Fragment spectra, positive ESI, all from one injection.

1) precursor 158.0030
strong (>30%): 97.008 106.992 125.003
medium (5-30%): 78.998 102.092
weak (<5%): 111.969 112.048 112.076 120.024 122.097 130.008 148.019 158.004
No confident match or formula. It comes off at 74 s.

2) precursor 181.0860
strong (>30%): 135.081 [C9H11O+]
medium (5-30%): 79.055 [C6H7+] 81.034 [C5H5O+] 93.034 [C6H5O+] 107.086 [C8H11+] 111.969 117.070 [C9H9+] 163.075 [C10H11O2+] 181.086 [C10H13O3+ (precursor)]
weak (<5%): 81.070 [C6H9+] 91.055 [C7H7+] 93.070 105.070 107.050 121.065 129.979 139.981 157.974
Ion formula C10H13O3+; adduct and structure open. It comes off at 123 s.

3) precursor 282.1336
strong (>30%): 111.081 [C7H11O+] 236.128 [C13H18NO3+] 282.133 [C14H20NO5+ (precursor)]
medium (5-30%): 107.086 [C8H11+] 132.081 [C9H10N+] 149.096 [C10H13O+] 151.075 [C9H11O2+] 160.076 [C10H10NO+] 172.112 [C12H14N+] 178.086 [C10H12NO2+] 190.122 [C12H16NO+] 191.106 [C12H15O2+] 194.118 [C11H16NO2+] 209.117 [C12H17O3+] 218.118 [C13H16NO2+] 224.093 [C11H14NO4+] 240.123 [C12H18NO4+] 264.123 [C14H18NO4+]
Ion formula C14H20NO5+; adduct and structure open. It comes off at 124 s.

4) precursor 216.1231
strong (>30%): 135.081 [C9H11O+] 163.075 [C10H11O2+] 181.086 [C10H13O3+]
medium (5-30%): 107.086 [C8H11+] 117.070 [C9H9+] 199.097 [C10H15O4+]
weak (<5%): 79.055 [C6H7+] 81.034 91.055 [C7H7+] 93.070 97.029 107.050 119.086 121.065 133.065 145.065 157.026 216.124 [C10H18NO4+ (precursor)]
Ion formula C10H18NO4+; adduct and structure open. It comes off at 136 s.

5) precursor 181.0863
strong (>30%): 135.081 [C9H11O+]
medium (5-30%): 79.055 [C6H7+] 91.055 [C7H7+] 107.086 [C8H11+] 111.969 117.070 [C9H9+] 123.042 163.075 [C10H11O2+] 181.085 [C10H13O3+ (precursor)]
weak (<5%): 81.034 [C5H5O+] 93.070 97.029 105.070 107.050 [C7H7O+] 121.065 140.068 157.973 163.087
Ion formula C10H13O3+; adduct and structure open. It comes off at 146 s.

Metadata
Source: Pseudo-nitzschia multiseries
Mass spectrometer: Q Exactive
Method: Q Exactive, positive mode, top5 DDA
Extract: 20% methanol
Material: cell extract
Title: Pseudonitzschia Cell Extracts 191228
Accession: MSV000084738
